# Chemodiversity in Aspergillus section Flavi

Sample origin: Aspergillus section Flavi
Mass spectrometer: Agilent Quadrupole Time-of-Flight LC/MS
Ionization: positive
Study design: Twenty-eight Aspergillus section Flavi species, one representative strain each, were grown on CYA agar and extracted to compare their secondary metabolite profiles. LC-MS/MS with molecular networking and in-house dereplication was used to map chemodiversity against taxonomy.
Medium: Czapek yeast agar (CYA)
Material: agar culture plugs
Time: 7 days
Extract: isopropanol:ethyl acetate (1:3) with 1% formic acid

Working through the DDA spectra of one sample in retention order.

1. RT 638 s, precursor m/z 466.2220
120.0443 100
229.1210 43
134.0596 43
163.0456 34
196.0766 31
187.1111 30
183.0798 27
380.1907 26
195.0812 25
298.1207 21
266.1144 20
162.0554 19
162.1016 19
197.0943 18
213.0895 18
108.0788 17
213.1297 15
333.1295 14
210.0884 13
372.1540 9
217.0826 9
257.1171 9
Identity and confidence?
Unassigned.

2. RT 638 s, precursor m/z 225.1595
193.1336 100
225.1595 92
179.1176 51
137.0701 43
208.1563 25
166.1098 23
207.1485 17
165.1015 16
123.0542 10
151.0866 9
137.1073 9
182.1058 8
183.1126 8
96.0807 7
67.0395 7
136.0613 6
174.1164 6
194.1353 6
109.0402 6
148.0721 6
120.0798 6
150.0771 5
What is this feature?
Composition C12H21N2O2+; not identified further.
Assigned peaks: 225.1595 = precursor; 208.1563 = C12H20N2O+•; 207.1485 = C12H19N2O+; 193.1336 = C11H17N2O+; 183.1126 = C9H15N2O2+; 179.1176 = C10H15N2O+; 166.1098 = C9H14N2O+•; 165.1015 = C9H13N2O+; 151.0866 = C8H11N2O+; 137.1073 = C8H13N2+; 137.0701 = C7H9N2O+; 123.0542 = C6H7N2O+; 120.0798 = C8H10N+; 109.0402 = C5H5N2O+; 96.0807 = C6H10N+

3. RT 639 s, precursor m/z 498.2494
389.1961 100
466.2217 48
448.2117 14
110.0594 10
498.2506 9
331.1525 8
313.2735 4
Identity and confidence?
Unassigned.

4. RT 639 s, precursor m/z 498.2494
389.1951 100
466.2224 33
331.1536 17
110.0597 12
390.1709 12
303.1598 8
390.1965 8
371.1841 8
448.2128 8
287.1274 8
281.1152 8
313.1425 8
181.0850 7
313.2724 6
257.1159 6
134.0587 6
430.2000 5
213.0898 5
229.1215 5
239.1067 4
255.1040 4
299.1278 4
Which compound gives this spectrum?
Unassigned.

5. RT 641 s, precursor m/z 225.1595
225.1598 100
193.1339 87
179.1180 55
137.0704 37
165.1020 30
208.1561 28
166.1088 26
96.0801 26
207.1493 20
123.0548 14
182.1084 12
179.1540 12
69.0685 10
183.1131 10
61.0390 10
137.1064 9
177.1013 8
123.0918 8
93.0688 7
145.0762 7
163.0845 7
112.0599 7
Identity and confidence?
Composition C12H21N2O2+; not identified further.
Assigned peaks: 225.1598 = precursor; 208.1561 = C12H20N2O+•; 207.1493 = C12H19N2O+; 193.1339 = C11H17N2O+; 183.1131 = C9H15N2O2+; 179.1540 = C11H19N2+; 179.1180 = C10H15N2O+; 177.1013 = C10H13N2O+; 166.1088 = C9H14N2O+•; 165.1020 = C9H13N2O+; 145.0762 = C9H9N2+; 137.1064 = C8H13N2+; 137.0704 = C7H9N2O+; 123.0918 = C7H11N2+; 123.0548 = C6H7N2O+; 96.0801 = C6H10N+; 93.0688 = C7H9+

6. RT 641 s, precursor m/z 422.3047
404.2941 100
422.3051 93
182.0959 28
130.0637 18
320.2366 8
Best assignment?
Composition C28H40NO2+; not identified further.
Assigned peaks: 422.3051 = precursor; 404.2941 = C28H38NO+; 320.2366 = C23H30N+; 182.0959 = C13H12N+
Chance of each structure for C28H39NO2 [M+H]+: CC1(C)OC1CCC1(C)C(O)CCC2(C)C1CCC1Cc3c([nH]c4ccccc34)C12C: 0.16; Asporyzin C, CC(C)(O)C=CCC1(C)C(O)CCC2(C)C1CCC1Cc3c([nH]c4ccccc34)C12C: 0.10; other: 0.74

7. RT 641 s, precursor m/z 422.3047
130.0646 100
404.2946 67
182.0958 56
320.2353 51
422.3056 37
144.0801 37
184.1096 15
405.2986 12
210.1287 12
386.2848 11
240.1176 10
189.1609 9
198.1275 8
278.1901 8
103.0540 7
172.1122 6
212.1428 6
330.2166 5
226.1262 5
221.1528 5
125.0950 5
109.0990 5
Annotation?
Composition C28H40NO2+; not identified further.
Assigned peaks: 422.3056 = precursor; 404.2946 = C28H38NO+; 386.2848 = C28H36N+; 320.2353 = C23H30N+; 278.1901 = C20H24N+; 221.1528 = C14H21O2+; 212.1428 = C15H18N+; 198.1275 = C14H16N+; 182.0958 = C13H12N+; 172.1122 = C12H14N+; 144.0801 = C10H10N+; 130.0646 = C9H8N+; 125.0950 = C8H13O+; 103.0540 = C8H7+

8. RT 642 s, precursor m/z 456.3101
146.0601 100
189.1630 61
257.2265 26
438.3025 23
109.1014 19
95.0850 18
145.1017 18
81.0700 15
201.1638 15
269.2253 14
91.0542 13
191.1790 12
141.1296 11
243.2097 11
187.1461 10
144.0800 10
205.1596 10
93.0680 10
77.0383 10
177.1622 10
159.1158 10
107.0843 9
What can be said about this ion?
Best ion formula, uncertain: C28H42NO4+.
Assigned peaks: 269.2253 = C20H29+; 257.2265 = C19H29+; 243.2097 = C18H27+; 201.1638 = C15H21+; 191.1790 = C14H23+; 189.1630 = C14H21+; 159.1158 = C12H15+; 146.0601 = C9H8NO+; 145.1017 = C11H13+; 144.0800 = C10H10N+; 109.1014 = C8H13+; 107.0843 = C8H11+; 95.0850 = C7H11+; 91.0542 = C7H7+; 81.0700 = C6H9+; 77.0383 = C6H5+

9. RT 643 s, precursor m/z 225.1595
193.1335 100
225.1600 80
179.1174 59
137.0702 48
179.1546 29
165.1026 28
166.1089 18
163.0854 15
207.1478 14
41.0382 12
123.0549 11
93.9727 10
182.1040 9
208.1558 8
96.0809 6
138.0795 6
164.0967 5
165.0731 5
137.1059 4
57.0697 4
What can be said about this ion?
Composition C12H21N2O2+; not identified further.
Assigned peaks: 225.1600 = precursor; 207.1478 = C12H19N2O+; 193.1335 = C11H17N2O+; 179.1546 = C11H19N2+; 179.1174 = C10H15N2O+; 166.1089 = C9H14N2O+•; 165.1026 = C9H13N2O+; 163.0854 = C9H11N2O+; 137.0702 = C7H9N2O+; 123.0549 = C6H7N2O+; 96.0809 = C6H10N+; 57.0697 = C4H9+; 41.0382 = C3H5+

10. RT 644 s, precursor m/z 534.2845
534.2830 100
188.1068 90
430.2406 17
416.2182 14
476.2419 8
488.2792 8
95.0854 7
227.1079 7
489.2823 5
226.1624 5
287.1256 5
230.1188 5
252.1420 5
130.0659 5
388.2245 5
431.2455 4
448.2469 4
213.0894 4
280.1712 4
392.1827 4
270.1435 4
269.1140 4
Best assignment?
No annotation.

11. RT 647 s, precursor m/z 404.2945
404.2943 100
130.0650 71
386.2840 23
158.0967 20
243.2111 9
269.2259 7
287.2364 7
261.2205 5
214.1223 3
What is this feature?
Composition C28H38NO+; not identified further.
Assigned peaks: 404.2943 = precursor; 386.2840 = C28H36N+; 287.2364 = C20H31O+; 269.2259 = C20H29+; 261.2205 = C18H29O+; 243.2111 = C18H27+; 214.1223 = C14H16NO+; 158.0967 = C11H12N+; 130.0650 = C9H8N+

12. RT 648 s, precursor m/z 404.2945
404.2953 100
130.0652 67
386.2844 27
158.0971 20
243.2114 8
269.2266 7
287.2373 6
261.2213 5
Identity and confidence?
C28H38NO+; most likely C28H37NO as [M+H]+. No structure assigned.
Assigned peaks: 404.2953 = precursor; 386.2844 = C28H36N+; 287.2373 = C20H31O+; 269.2266 = C20H29+; 261.2213 = C18H29O+; 243.2114 = C18H27+; 130.0652 = C9H8N+

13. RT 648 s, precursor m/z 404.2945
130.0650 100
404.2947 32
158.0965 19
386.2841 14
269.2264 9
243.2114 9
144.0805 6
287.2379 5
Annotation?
Composition C28H38NO+; not identified further.
Assigned peaks: 404.2947 = precursor; 386.2841 = C28H36N+; 287.2379 = C20H31O+; 269.2264 = C20H29+; 243.2114 = C18H27+; 158.0965 = C11H12N+; 144.0805 = C10H10N+; 130.0650 = C9H8N+

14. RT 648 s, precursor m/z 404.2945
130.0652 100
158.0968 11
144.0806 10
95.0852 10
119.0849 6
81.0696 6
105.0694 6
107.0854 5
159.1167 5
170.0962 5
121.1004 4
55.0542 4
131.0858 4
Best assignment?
C28H38NO+; most likely C28H37NO as [M+H]+. No structure assigned.
Assigned peaks: 170.0962 = C12H12N+; 159.1167 = C12H15+; 158.0968 = C11H12N+; 144.0806 = C10H10N+; 131.0858 = C10H11+; 130.0652 = C9H8N+; 121.1004 = C9H13+; 119.0849 = C9H11+; 107.0854 = C8H11+; 105.0694 = C8H9+; 95.0852 = C7H11+; 81.0696 = C6H9+; 55.0542 = C4H7+

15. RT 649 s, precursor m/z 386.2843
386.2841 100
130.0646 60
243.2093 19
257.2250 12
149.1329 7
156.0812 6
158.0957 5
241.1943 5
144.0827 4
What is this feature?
Composition C28H36N+; not identified further. This ion alone may not settle the call.
Assigned peaks: 386.2841 = precursor; 257.2250 = C19H29+; 243.2093 = C18H27+; 241.1943 = C18H25+; 158.0957 = C11H12N+; 156.0812 = C11H10N+; 149.1329 = C11H17+; 130.0646 = C9H8N+

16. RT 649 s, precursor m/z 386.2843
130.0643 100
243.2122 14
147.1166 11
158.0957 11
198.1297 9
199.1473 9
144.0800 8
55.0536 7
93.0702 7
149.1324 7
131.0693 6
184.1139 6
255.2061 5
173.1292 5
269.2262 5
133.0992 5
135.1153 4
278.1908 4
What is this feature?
Composition C28H36N+; not identified further. This ion alone may not settle the call.
Assigned peaks: 278.1908 = C20H24N+; 269.2262 = C20H29+; 199.1473 = C15H19+; 158.0957 = C11H12N+; 149.1324 = C11H17+; 147.1166 = C11H15+; 144.0800 = C10H10N+; 130.0643 = C9H8N+; 93.0702 = C7H9+; 55.0536 = C4H7+

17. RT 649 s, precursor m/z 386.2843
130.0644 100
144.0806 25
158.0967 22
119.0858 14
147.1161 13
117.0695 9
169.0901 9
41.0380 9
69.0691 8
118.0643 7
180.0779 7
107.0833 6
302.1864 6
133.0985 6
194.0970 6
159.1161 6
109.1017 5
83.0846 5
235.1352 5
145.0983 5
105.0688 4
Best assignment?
Composition C28H36N+; not identified further. This ion alone may not settle the call.
Assigned peaks: 194.0970 = C14H12N+; 159.1161 = C12H15+; 158.0967 = C11H12N+; 147.1161 = C11H15+; 144.0806 = C10H10N+; 130.0644 = C9H8N+; 119.0858 = C9H11+; 118.0643 = C8H8N+; 117.0695 = C9H9+; 109.1017 = C8H13+; 105.0688 = C8H9+; 83.0846 = C6H11+; 69.0691 = C5H9+; 41.0380 = C3H5+

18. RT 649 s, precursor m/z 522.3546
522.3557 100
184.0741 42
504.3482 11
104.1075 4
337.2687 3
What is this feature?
LPC 18:1, C26H52NO7P, [M+H]+; lysophosphatidylcholine by its class-specific fragments.
Assigned peaks: 522.3557 = precursor; 104.1075 = C5H14NO+

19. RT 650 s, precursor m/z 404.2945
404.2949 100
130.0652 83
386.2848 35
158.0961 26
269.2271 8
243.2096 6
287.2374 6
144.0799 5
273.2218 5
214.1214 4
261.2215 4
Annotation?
C28H38NO+; most likely C28H37NO as [M+H]+. No structure assigned.
Assigned peaks: 404.2949 = precursor; 386.2848 = C28H36N+; 287.2374 = C20H31O+; 273.2218 = C19H29O+; 269.2271 = C20H29+; 261.2215 = C18H29O+; 243.2096 = C18H27+; 214.1214 = C14H16NO+; 158.0961 = C11H12N+; 144.0799 = C10H10N+; 130.0652 = C9H8N+

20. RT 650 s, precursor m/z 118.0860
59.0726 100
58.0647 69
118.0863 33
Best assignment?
Composition C5H12NO2+; not identified further.
Assigned peaks: 118.0863 = precursor; 58.0647 = C3H8N+

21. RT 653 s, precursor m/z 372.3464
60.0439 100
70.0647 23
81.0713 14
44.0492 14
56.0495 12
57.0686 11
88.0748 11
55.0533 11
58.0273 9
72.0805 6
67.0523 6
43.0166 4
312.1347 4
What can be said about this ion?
C22H46NO3+; most likely C22H45NO3 as [M+H]+. No structure assigned.
Assigned peaks: 88.0748 = C4H10NO+; 72.0805 = C4H10N+; 70.0647 = C4H8N+; 60.0439 = C2H6NO+; 56.0495 = C3H6N+; 55.0533 = C4H7+; 44.0492 = C2H6N+

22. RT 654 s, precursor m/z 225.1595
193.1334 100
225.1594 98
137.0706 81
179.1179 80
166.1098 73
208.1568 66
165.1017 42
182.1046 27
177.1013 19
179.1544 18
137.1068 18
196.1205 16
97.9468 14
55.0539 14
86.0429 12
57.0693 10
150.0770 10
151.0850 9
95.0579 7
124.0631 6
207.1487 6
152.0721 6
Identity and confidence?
Composition C12H21N2O2+; not identified further. Likely class: Diazines.
Assigned peaks: 225.1594 = precursor; 208.1568 = C12H20N2O+•; 207.1487 = C12H19N2O+; 196.1205 = C10H16N2O2+•; 193.1334 = C11H17N2O+; 182.1046 = C9H14N2O2+•; 179.1544 = C11H19N2+; 179.1179 = C10H15N2O+; 177.1013 = C10H13N2O+; 166.1098 = C9H14N2O+•; 165.1017 = C9H13N2O+; 137.1068 = C8H13N2+; 137.0706 = C7H9N2O+; 57.0693 = C4H9+; 55.0539 = C4H7+

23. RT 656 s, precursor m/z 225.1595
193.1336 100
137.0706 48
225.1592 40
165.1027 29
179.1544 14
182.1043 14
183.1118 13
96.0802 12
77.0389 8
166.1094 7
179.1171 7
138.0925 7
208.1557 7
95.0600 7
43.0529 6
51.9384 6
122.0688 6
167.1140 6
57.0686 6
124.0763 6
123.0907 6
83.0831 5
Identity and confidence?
Composition C12H21N2O2+; not identified further.
Assigned peaks: 225.1592 = precursor; 193.1336 = C11H17N2O+; 183.1118 = C9H15N2O2+; 182.1043 = C9H14N2O2+•; 179.1544 = C11H19N2+; 179.1171 = C10H15N2O+; 165.1027 = C9H13N2O+; 137.0706 = C7H9N2O+; 124.0763 = C7H10NO+; 123.0907 = C7H11N2+; 96.0802 = C6H10N+; 95.0600 = C5H7N2+; 77.0389 = C6H5+

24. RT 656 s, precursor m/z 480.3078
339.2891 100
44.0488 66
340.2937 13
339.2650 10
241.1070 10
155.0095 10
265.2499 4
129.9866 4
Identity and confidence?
lysophosphatidylethanolamine; LPE 18:1; C23H46NO7P; [M+H]+.
Assigned peaks: 339.2891 = C21H39O3+; 339.2650 = C17H40O4P+; 155.0095 = C3H8O5P+; 44.0488 = C2H6N+

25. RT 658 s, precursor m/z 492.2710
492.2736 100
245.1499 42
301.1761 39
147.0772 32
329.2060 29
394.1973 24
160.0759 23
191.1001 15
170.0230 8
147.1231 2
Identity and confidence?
Unknown.
